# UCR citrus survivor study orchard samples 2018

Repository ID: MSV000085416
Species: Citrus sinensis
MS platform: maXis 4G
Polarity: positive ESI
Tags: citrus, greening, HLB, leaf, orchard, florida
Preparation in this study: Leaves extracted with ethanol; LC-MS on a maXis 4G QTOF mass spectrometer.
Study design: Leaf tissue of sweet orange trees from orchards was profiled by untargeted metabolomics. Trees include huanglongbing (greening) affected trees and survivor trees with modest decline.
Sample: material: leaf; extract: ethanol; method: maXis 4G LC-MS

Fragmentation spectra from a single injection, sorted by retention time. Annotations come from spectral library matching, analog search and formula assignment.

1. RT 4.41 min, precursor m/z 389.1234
[151.0390/2 | 163.0756/3 = C10H11O2+ | 165.0514/2 | 169.0132/5 = C7H5O5+ | 197.0074/11 = C8H5O6+ loss of C12H16O2 | 198.0112/2 | 203.0724/2 | 232.0665/1 | 245.0777/1 | 313.0733/2 | 316.0532/3 | 328.0897/2 | 330.0664/1 | 331.0839/4 | 341.0665/19 = C18H13O7+ loss of C2H8O | 342.0719/2 | 343.0479/2 | 344.0524/2 | 345.0522/1 | 349.1351/1 | 359.0756/77 = C18H15O8+ loss of C2H6 | 360.0807/11 | 361.0813/2 | 373.0918/2 = C19H17O8+ loss of CH4 | 374.0993/14 = C19H18O8+• | 375.1082/3 | 376.1094/1 | 389.1239/100 = precursor]
Call: Tentative: 5-Demethylnobiletin (C20H20O8, [M+H]+), COc1ccc(-c2cc(=O)c3c(O)c(OC)c(OC)c(OC)c3o2)cc1OC, or a close isomer. (Phenylpropanoids and polyketides / Flavonoids)

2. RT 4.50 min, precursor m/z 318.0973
[112.1196/1 | 155.0483/1 | 171.0670/1 | 186.0549/6 = C11H8NO2+ loss of C5H8O4 | 187.0601/1 | 199.0844/1 | 200.0670/2 | 216.0670/1 | 229.0730/9 = C13H11NO3+• | 230.0783/2 | 243.0455/2 | 244.0651/1 | 255.0521/1 | 257.0685/24 = C14H11NO4+• | 258.0731/2 | 260.0535/2 | 272.0899/1 | 273.0666/2 | 274.0710/2 = C14H12NO5+ loss of C2H4O | 282.0878/2 | 285.0622/21 = C15H11NO5+• | 286.0680/4 | 287.0849/1 | 288.0710/1 | 302.0626/3 | 303.0753/11 | 315.0982/1 | 318.0978/100 = precursor]
Call: Ion C16H16NO6+, likely [M+H]+ of C16H15NO6; structure open. Class: Quinolines and derivatives. (p = 0.97)

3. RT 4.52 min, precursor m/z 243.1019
[128.0627/3 | 129.0670/4 | 131.0490/33 = C9H7O+ loss of C6H8O2 | 133.0615/3 | 145.0642/3 | 146.0687/3 | 155.0848/4 = C12H11+ loss of C3H4O3 | 159.0439/15 = C10H7O2+ loss of C5H8O | 160.0530/3 | 161.0558/4 | 171.0473/3 | 173.0592/11 = C11H9O2+ loss of C4H6O | 175.0394/11 = C10H7O3+ loss of C5H8 | 176.0431/3 | 177.0560/5 | 184.0867/6 | 185.0596/4 = C12H9O2+ loss of C3H6O | 187.0397/12 = C11H7O3+ loss of C4H8 | 188.0431/4 | 189.0545/70 = C11H9O3+ loss of C4H6 | 190.0601/9 | 201.0547/29 = C12H9O3+ loss of C3H6 | 212.0842/3 | 213.0550/9 = C13H9O3+ loss of C2H6 | 213.0905/3 | 215.0698/6 = C13H11O3+ loss of C2H4 | 229.0830/3 | 243.1028/100 = precursor]
Call: The ion is C15H15O3+. Class: Coumarins and derivatives. (p = 1.00)

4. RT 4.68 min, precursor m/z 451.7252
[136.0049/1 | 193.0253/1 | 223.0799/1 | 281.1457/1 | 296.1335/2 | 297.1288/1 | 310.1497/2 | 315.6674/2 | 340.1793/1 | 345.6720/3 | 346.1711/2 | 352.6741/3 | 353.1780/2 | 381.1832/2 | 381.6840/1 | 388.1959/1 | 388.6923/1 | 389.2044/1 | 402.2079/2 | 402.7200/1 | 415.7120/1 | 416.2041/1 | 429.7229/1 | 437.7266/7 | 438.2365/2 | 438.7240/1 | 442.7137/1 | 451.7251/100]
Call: Not annotated.

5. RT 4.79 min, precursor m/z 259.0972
[161.0605/2 = C10H9O2+ loss of C5H6O2 | 171.0822/1 | 173.0623/2 | 189.0547/7 = C11H9O3+ loss of C4H6O | 199.0760/2 = C13H11O2+ loss of C2H4O2 | 201.0542/5 = C12H9O3+ loss of C3H6O | 202.0285/3 | 202.0587/2 | 203.0703/2 = C12H11O3+ loss of C3H4O | 204.0662/2 | 205.0505/8 = C11H9O4+ loss of C4H6 | 206.0540/2 | 213.0566/2 | 215.0738/1 | 217.0502/11 = C12H9O4+ loss of C3H6 | 217.0837/1 | 218.0567/1 | 226.0639/1 | 227.0706/12 = C14H11O3+ loss of CH4O | 228.0765/3 | 229.0501/29 = C13H9O4+ loss of C2H6 | 230.0537/5 | 231.0663/2 = C13H11O4+ loss of C2H4 | 231.1016/2 = C14H15O3+ loss of CO | 243.0675/2 | 243.1021/1 | 244.0732/6 = C14H12O4+• | 259.0978/100 = precursor]
Call: The ion is C15H15O4+. Class: Coumarins and derivatives. (p = 1.00)

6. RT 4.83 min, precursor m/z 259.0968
[161.0596/2 = C10H9O2+ loss of C5H6O2 | 171.0806/2 = C12H11O+ loss of C3H4O3 | 173.0615/1 | 175.0746/1 | 177.0528/1 | 189.0552/6 = C11H9O3+ loss of C4H6O | 199.0736/2 | 201.0540/7 = C12H9O3+ loss of C3H6O | 202.0287/2 | 202.0602/1 | 203.0331/2 = C11H7O4+ loss of C4H8 | 203.0689/2 | 205.0505/8 = C11H9O4+ loss of C4H6 | 206.0555/1 | 213.0569/3 | 217.0499/9 = C12H9O4+ loss of C3H6 | 217.0848/1 | 226.0651/3 | 227.0711/7 = C14H11O3+ loss of CH4O | 228.0797/3 | 229.0497/24 = C13H9O4+ loss of C2H6 | 230.0536/3 | 231.0659/2 = C13H11O4+ loss of C2H4 | 241.0851/1 | 243.0666/4 | 243.1072/1 | 244.0732/5 = C14H12O4+• | 259.0968/100 = precursor]
Call: The ion is C15H15O4+. Class: Coumarins and derivatives. (p = 1.00)

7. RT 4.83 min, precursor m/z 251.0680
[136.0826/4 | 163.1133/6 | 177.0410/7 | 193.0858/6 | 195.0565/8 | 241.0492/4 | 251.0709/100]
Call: No annotation.

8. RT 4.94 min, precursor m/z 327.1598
[173.0960/3 = C12H13O+ loss of C8H10O3 | 183.0803/7 = C13H11O+ loss of C7H12O3 | 185.0601/3 = C12H9O2+ loss of C8H14O2 | 203.0318/7 | 209.0578/3 | 211.0767/7 | 213.0538/4 = C13H9O3+ loss of C7H14O | 217.0508/4 | 225.0522/3 | 227.0706/7 = C14H11O3+ loss of C6H12O | 229.0499/7 = C13H9O4+ loss of C7H14 | 239.0698/22 = C15H11O3+ loss of C5H12O | 240.0729/4 | 241.0485/13 = C14H9O4+ loss of C6H14 | 241.0831/3 | 243.0645/3 = C14H11O4+ loss of C6H12 | 253.0847/4 = C16H13O3+ loss of C4H10O | 255.0629/8 | 259.0986/5 | 271.0972/27 = C16H15O4+ loss of C4H8 | 272.0974/3 | 285.1140/9 | 286.1130/3 | 295.1406/3 | 297.1100/26 | 298.1185/6 = C18H18O4+• | 325.1249/4 | 327.1591/100 = precursor]
Call: Ion C20H23O4+, likely [M+H]+ of C20H22O4; structure open. (p = 0.97).
Ranked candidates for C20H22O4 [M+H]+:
- Dentatin, C=CC(C)(C)c1c2c(c(OC)c3ccc(=O)oc13)C=CC(C)(C)O2: 29%
- C=CC(C)(C)c1c(OC)c2c(c3ccc(=O)oc13)OC(C)(C)C=C2: 17%
- none of these: 54%

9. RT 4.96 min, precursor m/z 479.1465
[137.0564/2 | 143.0226/2 | 147.1038/2 | 159.1477/2 | 203.0914/2 | 229.0867/4 = C14H13O3+ | 241.0656/2 | 244.0594/2 | 248.0986/2 | 250.1938/2 | 251.0691/100 | 252.0764/13 = C14H13NaO3+• | 253.0754/5 | 253.8956/2 | 257.0634/2 | 267.0381/2 | 269.0772/15 = C14H14NaO4+ | 284.0546/2 | 305.1768/2 | 325.1007/2 | 329.1307/2 | 370.0782/2 | 374.1035/2 | 413.2686/2 | 414.2933/2 | 437.7295/2 | 445.7345/2 | 477.1559/2]
Call: The ion is C28H24NaO6+. (p = 0.92)

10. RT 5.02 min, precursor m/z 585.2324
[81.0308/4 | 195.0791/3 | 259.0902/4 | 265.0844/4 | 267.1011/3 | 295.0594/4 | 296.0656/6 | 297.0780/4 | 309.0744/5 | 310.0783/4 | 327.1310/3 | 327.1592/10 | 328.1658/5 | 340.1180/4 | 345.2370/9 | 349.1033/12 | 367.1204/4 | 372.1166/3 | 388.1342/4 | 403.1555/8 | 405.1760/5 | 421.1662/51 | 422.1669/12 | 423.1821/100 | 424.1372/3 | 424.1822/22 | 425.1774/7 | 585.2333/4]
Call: Unassigned.

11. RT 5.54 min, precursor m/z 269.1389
[91.0534/5 = C7H7+ loss of C7H14O5 | 93.0689/5 = C7H9+ loss of C7H12O5 | 105.0676/5 | 107.0859/82 = C8H11+ loss of C6H10O5 | 108.0901/7 | 108.1122/4 | 117.0722/11 | 135.0804/92 = C9H11O+ loss of C5H10O4 | 136.0835/20 | 139.1123/5 = C9H15O+ loss of C5H6O4 | 145.0664/4 | 149.0956/6 = C10H13O+ loss of C4H8O4 | 163.0747/100 = C10H11O2+ loss of C4H10O3 | 164.0784/8 | 167.1064/25 = C10H15O2+ loss of C4H6O3 | 181.1226/95 = C11H17O2+ loss of C3H4O3 | 182.1267/14 | 191.1044/7 | 192.1116/8 | 193.9908/4 | 195.1051/20 | 209.1194/39 | 210.1182/4 | 241.1443/24 = C13H21O4+ loss of CO | 242.1499/4 | 246.1242/4 | 266.0705/5 | 269.1356/4 = precursor]
Call: The ion is C14H21O5+. (p = 1.00)

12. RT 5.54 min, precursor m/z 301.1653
[107.0852/58 = C8H11+ loss of C7H14O6 | 108.0870/3 | 115.0545/3 | 117.0696/7 = C9H9+ loss of C6H16O6 | 125.0961/3 | 135.0806/89 = C9H11O+ loss of C6H14O5 | 136.0847/8 | 139.1116/2 | 153.0912/4 | 163.0762/100 = C10H11O2+ loss of C5H14O4 | 164.0797/10 | 167.1075/19 = C10H15O2+ loss of C5H10O4 | 168.1110/3 | 177.0928/4 | 181.1231/79 = C11H17O2+ loss of C4H8O4 | 182.1245/9 | 191.1078/8 | 195.1015/21 = C11H15O3+ loss of C4H10O3 | 196.1060/2 | 209.1178/35 = C12H17O3+ loss of C3H8O3 | 210.1204/4 | 227.1268/5 = C12H19O4+ loss of C3H6O2 | 237.1120/4 = C13H17O4+ loss of C2H8O2 | 241.1442/83 = C13H21O4+ loss of C2H4O2 | 242.1481/13 | 255.1259/2 | 269.1395/33 = C14H21O5+ loss of CH4O | 270.1407/9]
Call: Ion C15H25O6+, likely [M+H]+ of C15H24O6; structure open. (p = 0.97)

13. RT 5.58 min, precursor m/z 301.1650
[107.0852/58 = C8H11+ loss of C7H14O6 | 108.0891/4 | 117.0701/10 = C9H9+ loss of C6H16O6 | 125.0946/2 | 135.0801/100 = C9H11O+ loss of C6H14O5 | 136.0842/8 | 139.1108/4 = C9H15O+ loss of C6H10O5 | 145.0655/4 | 153.0915/3 | 163.0756/89 = C10H11O2+ loss of C5H14O4 | 164.0804/9 | 167.1077/18 | 175.0370/4 | 177.0908/3 | 181.1231/92 = C11H17O2+ loss of C4H8O4 | 182.1258/14 | 191.1070/12 = C12H15O2+ loss of C3H10O4 | 195.1022/19 = C11H15O3+ loss of C4H10O3 | 196.1072/2 | 209.1176/40 = C12H17O3+ loss of C3H8O3 | 210.1238/5 | 227.1268/4 | 237.1142/3 | 238.1173/2 | 241.1438/79 = C13H21O4+ loss of C2H4O2 | 242.1465/12 | 269.1387/31 = C14H21O5+ loss of CH4O | 270.1444/6]
Call: Ion C15H25O6+, likely [M+H]+ of C15H24O6; structure open. (p = 0.97)

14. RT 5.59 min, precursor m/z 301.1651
[107.0854/53 = C8H11+ loss of C7H14O6 | 108.0882/7 | 117.0711/9 | 135.0808/93 = C9H11O+ loss of C6H14O5 | 136.0836/9 | 137.0907/4 | 153.0931/5 | 163.0760/98 = C10H11O2+ loss of C5H14O4 | 164.0771/4 | 167.1067/6 = C10H15O2+ loss of C5H10O4 | 175.0362/9 | 177.0921/8 | 181.1226/72 = C11H17O2+ loss of C4H8O4 | 182.1275/10 | 191.1098/7 | 195.1012/15 = C11H15O3+ loss of C4H10O3 | 209.1195/45 | 227.1241/6 | 229.0527/3 | 231.0971/4 | 241.1445/100 = C13H21O4+ loss of C2H4O2 | 242.1465/13 | 243.0524/3 | 268.0575/4 | 269.0688/4 | 269.1403/25 | 270.1407/4 | 290.0810/5]
Call: Ion C15H25O6+, likely [M+H]+ of C15H24O6; structure open. (p = 0.97)

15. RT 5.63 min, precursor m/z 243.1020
[115.0542/7 = C9H7+ loss of C6H8O3 | 117.0712/3 | 128.0610/3 | 129.0664/4 | 131.0491/35 = C9H7O+ loss of C6H8O2 | 155.0828/2 | 159.0429/12 | 161.0616/3 | 173.0595/6 = C11H9O2+ loss of C4H6O | 174.0633/2 | 175.0400/7 | 177.0546/5 = C10H9O3+ loss of C5H6 | 183.0809/3 | 185.0592/5 = C12H9O2+ loss of C3H6O | 187.0394/9 = C11H7O3+ loss of C4H8 | 189.0548/72 = C11H9O3+ loss of C4H6 | 190.0561/5 | 200.0841/3 | 201.0294/2 | 201.0548/14 = C12H9O3+ loss of C3H6 | 201.0901/3 | 203.0714/3 | 211.0831/4 | 212.0805/2 | 213.0493/3 | 228.0794/3 | 229.0840/4 | 243.1012/100 = precursor]
Call: The ion is C15H15O3+. Class: Coumarins and derivatives. (p = 1.00)

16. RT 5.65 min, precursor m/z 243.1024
[105.0690/4 = C8H9+ loss of C7H6O3 | 115.0538/3 = C9H7+ loss of C6H8O3 | 117.0674/3 | 128.0622/9 = C10H8+• | 131.0493/32 = C9H7O+ loss of C6H8O2 | 133.0629/3 | 134.0670/3 | 143.0490/3 = C10H7O+ loss of C5H8O2 | 145.0629/7 | 152.0593/3 | 154.0761/5 | 159.0435/9 = C10H7O2+ loss of C5H8O | 161.0589/3 = C10H9O2+ loss of C5H6O | 168.0579/3 | 173.0641/10 | 175.0384/9 = C10H7O3+ loss of C5H8 | 184.0890/6 = C13H12O+• | 185.0590/6 = C12H9O2+ loss of C3H6O | 187.0400/15 = C11H7O3+ loss of C4H8 | 187.0716/3 | 189.0548/58 = C11H9O3+ loss of C4H6 | 190.0569/8 | 197.0593/8 = C13H9O2+ loss of C2H6O | 201.0542/10 = C12H9O3+ loss of C3H6 | 202.0584/5 | 203.0731/5 | 213.0573/10 | 243.1027/100 = precursor]
Call: The ion is C15H15O3+. Class: Coumarins and derivatives. (p = 1.00)

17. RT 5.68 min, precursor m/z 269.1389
[79.0532/5 = C6H7+ loss of C8H14O5 | 91.0536/3 | 107.0858/67 = C8H11+ loss of C6H10O5 | 108.0888/11 | 115.0552/5 | 117.0682/3 | 118.0747/2 | 119.0834/4 | 121.0630/2 | 125.0931/2 | 135.0808/89 = C9H11O+ loss of C5H10O4 | 136.0840/12 | 139.1061/4 | 145.0634/3 | 153.0921/5 | 163.0761/100 = C10H11O2+ loss of C4H10O3 | 164.0800/6 | 167.1074/12 = C10H15O2+ loss of C4H6O3 | 177.0913/8 = C11H13O2+ loss of C3H8O3 | 181.1227/66 = C11H17O2+ loss of C3H4O3 | 182.1282/12 | 191.1069/6 = C12H15O2+ loss of C2H6O3 | 195.1027/9 | 209.1171/27 = C12H17O3+ loss of C2H4O2 | 218.0352/6 | 241.1408/10 | 242.1535/5 | 266.0816/3]
Call: The ion is C14H21O5+. (p = 1.00)

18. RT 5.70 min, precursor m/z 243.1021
[107.0876/4 | 128.0624/7 = C10H8+• | 129.0701/3 = C10H9+ loss of C5H6O3 | 131.0487/44 = C9H7O+ loss of C6H8O2 | 145.0660/4 | 155.0863/4 = C12H11+ loss of C3H4O3 | 157.0649/3 = C11H9O+ loss of C4H6O2 | 159.0428/7 | 159.0820/3 | 164.0782/4 | 173.0605/12 = C11H9O2+ loss of C4H6O | 175.0397/14 = C10H7O3+ loss of C5H8 | 176.0459/5 | 177.0532/7 | 184.0941/3 | 185.0645/3 | 187.0405/21 | 187.0789/3 | 189.0546/63 = C11H9O3+ loss of C4H6 | 190.0589/9 | 200.0880/3 | 201.0556/29 = C12H9O3+ loss of C3H6 | 203.0711/3 = C12H11O3+ loss of C3H4 | 211.0797/4 | 213.0565/5 | 213.0825/4 | 215.0686/7 | 243.1016/100 = precursor]
Call: The ion is C15H15O3+. Class: Coumarins and derivatives. (p = 1.00)

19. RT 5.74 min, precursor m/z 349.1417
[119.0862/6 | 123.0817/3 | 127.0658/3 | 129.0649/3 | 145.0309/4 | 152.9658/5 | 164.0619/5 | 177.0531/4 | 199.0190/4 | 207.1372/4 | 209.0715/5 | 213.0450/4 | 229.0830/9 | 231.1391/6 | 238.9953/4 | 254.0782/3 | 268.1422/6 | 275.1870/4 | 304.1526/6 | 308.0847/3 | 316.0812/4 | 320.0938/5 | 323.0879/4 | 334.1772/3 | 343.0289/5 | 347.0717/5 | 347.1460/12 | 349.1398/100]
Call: Unknown.

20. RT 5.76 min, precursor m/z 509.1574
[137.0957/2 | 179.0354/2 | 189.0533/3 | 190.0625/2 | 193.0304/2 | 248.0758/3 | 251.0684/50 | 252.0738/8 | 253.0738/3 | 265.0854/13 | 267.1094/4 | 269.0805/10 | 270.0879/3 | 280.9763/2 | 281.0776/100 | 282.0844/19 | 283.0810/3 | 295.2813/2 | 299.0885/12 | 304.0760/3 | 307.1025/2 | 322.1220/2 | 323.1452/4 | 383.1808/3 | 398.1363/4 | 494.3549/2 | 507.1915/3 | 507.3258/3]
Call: No annotation.

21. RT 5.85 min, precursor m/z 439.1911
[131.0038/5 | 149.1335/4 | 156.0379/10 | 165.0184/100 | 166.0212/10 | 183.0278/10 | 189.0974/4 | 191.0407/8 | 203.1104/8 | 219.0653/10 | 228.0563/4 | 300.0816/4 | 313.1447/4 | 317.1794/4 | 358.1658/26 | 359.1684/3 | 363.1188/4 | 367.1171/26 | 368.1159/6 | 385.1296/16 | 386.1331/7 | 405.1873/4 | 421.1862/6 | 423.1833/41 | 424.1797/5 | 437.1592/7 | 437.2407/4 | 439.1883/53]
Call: No annotation.

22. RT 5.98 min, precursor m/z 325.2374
[79.0539/13 = C6H7+ | 81.0696/19 = C6H9+ | 93.0704/18 = C7H9+ | 95.0850/18 = C7H11+ | 107.0851/15 = C8H11+ | 109.1014/14 = C8H13+ | 119.0844/8 | 121.1012/23 = C9H13+ | 123.1179/12 | 133.1009/8 = C10H13+ loss of C9H20O4 | 135.1164/58 = C10H15+ loss of C9H18O4 | 137.0972/8 | 149.1333/26 = C11H17+ loss of C8H16O4 | 159.1176/17 = C12H15+ loss of C7H18O4 | 173.1318/12 = C13H17+ loss of C6H16O4 | 205.1953/15 = C15H25+ loss of C4H8O4 | 215.1797/52 = C16H23+ loss of C3H10O4 | 216.1811/13 | 233.1909/100 = C16H25O+ loss of C3H8O3 | 234.1954/9 | 239.0705/11 | 241.0487/11 | 271.0944/11 | 285.1131/8 | 297.1116/14 | 307.2288/20 | 323.1515/54 | 325.2382/52 = precursor]
Call: The ion is C19H33O4+. (p = 1.00)
